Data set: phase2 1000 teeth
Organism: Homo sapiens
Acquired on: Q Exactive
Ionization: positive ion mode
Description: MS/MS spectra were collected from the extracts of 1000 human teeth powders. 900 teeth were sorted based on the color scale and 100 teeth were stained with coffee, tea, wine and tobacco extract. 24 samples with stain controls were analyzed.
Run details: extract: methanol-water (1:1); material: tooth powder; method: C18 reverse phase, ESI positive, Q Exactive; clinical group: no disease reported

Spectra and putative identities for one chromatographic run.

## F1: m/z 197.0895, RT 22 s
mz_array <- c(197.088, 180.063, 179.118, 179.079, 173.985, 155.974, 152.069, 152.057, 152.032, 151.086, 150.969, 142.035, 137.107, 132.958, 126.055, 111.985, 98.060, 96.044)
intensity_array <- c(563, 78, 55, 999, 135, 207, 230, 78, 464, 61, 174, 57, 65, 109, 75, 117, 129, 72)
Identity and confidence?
Ion C7H14N2NaO3+, likely [M+Na]+ of C7H14N2O3; structure open.
Assigned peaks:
  197.088: C7H14N2NaO3+ (precursor)
  180.063: C7H11NNaO3+ (loss of NH3)
  179.079: C7H12N2NaO2+ (loss of H2O)
  152.069: C6H11NNaO2+ (loss of CH3NO)
  152.032: C5H7NNaO3+ (loss of C2H7N)
  126.055: C6H8NO2+ (loss of CH6NNaO)
  98.060: C5H8NO+ (loss of C2H6NNaO2)
  96.044: C5H6NO+
Candidates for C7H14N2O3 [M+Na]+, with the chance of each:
  Theanine, CCNC(=O)CCC(N)C(=O)O (0.25)
  Glutamine, N-ethyl-, CCNC(CCC(N)=O)C(=O)O (0.04)
  not listed (0.71)

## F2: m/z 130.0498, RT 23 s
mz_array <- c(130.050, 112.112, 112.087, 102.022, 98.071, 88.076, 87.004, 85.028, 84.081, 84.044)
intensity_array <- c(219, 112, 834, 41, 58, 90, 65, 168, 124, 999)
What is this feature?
Composition C5H8NO3+; not identified further. Class: Carboxylic acids and derivatives. May be an in-source fragment.
Assigned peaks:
  130.050: C5H8NO3+ (precursor)
  85.028: C4H5O2+ (loss of CH3NO)
  84.044: C4H6NO+ (loss of CH2O2)

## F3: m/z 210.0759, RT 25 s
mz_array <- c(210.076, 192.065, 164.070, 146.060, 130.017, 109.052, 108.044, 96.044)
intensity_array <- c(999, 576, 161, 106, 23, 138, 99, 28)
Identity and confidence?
Composition C10H12NO4+; not identified further.
Assigned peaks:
  210.076: C10H12NO4+ (precursor)
  192.065: C10H10NO3+ (loss of H2O)
  164.070: C9H10NO2+ (loss of CH2O2)
  146.060: C9H8NO+ (loss of CH2O2 + H2O)
  109.052: C6H7NO+•
  108.044: C6H6NO+
  96.044: C5H6NO+

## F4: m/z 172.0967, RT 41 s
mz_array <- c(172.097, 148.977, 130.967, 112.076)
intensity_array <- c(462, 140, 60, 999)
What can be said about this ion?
Ion C8H14NO3+, likely [M+H]+ of C8H13NO3; structure open.
Assigned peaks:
  172.097: C8H14NO3+ (precursor)
  112.076: C6H10NO+ (loss of C2H4O2)

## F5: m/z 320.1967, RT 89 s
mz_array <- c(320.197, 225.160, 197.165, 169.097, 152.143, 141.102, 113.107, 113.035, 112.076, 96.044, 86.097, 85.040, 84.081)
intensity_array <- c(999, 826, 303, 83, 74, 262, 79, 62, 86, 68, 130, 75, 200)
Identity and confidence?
Composition C17H26N3O3+; not identified further.
Assigned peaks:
  320.197: C17H26N3O3+ (precursor)
  225.160: C12H21N2O2+ (loss of C5H5NO)
  197.165: C11H21N2O+
  169.097: C8H13N2O2+
  152.143: C10H18N+
  141.102: C7H13N2O+
  113.107: C6H13N2+
  113.035: C4H5N2O2+
  112.076: C6H10NO+
  96.044: C5H6NO+
  86.097: C5H12N+
  85.040: C3H5N2O+
  84.081: C5H10N+

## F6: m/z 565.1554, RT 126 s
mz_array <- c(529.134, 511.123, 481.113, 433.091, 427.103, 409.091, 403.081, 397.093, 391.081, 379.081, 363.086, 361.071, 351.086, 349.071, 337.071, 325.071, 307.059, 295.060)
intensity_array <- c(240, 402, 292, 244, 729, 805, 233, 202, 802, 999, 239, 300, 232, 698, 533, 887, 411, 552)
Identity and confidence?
Isoschaftoside, C26H28O14, [M+H]+, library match (level 2). SMILES O=c1cc(-c2ccc(O)cc2)oc2c(C3OC(CO)C(O)C(O)C3O)c(O)c(C3OCC(O)C(O)C3O)c(O)c12 Alternative with the same formula: Schaftoside (O=c1cc(-c2ccc(O)cc2)oc2c(C3OCC(O)C(O)C3O)c(O)c(C3OC(CO)C(O)C(O)C3O)c(O)c12). Belongs to Phenylpropanoids and polyketides / Flavonoids.
Assigned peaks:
  529.134: C26H25O12+ (loss of 2 H2O)
  511.123: C26H23O11+ (loss of 3 H2O)
  481.113: C25H21O10+ (loss of CH8O4)
  433.091: C24H17O8+
  427.103: C22H19O9+
  403.081: C23H15O7+
  397.093: C21H17O8+
  351.086: C20H15O6+
  337.071: C19H13O6+
  325.071: C18H13O6+
  307.059: C18H11O5+
  295.060: C17H11O5+

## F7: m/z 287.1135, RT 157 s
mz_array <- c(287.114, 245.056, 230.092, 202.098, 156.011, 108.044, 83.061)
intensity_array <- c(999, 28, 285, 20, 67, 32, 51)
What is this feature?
Ion C14H15N4O3+, likely [M+H]+ of C14H14N4O3; structure open.
Assigned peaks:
  287.114: C14H15N4O3+ (precursor)
  230.092: C12H12N3O2+ (loss of C2H3NO)
  202.098: C11H12N3O+ (loss of C3H3NO2)
  108.044: C6H6NO+
  83.061: C4H7N2+
Candidates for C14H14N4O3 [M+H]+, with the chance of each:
  1,3,7-trimethyl-8-phenoxypurine-2,6-dione, Cn1c(=O)c2c(nc(Oc3ccccc3)n2C)n(C)c1=O (0.14)
  Cn1c(=O)c2c(nc(-c3ccccc3O)n2C)n(C)c1=O (in silico) (0.04)
  Cn1c(=O)c2c(nc(-c3cccc(O)c3)n2C)n(C)c1=O (in silico) (0.03)
  not listed (0.79)

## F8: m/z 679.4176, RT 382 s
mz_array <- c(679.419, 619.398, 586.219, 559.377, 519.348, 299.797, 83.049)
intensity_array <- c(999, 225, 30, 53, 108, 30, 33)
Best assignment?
Composition C39H60NaO8+; not identified further. Class: Prenol lipids.
Assigned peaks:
  679.419: C39H60NaO8+ (precursor)
  619.398: C37H56NaO6+ (loss of C2H4O2)
  519.348: C34H47O4+
  83.049: C5H7O+
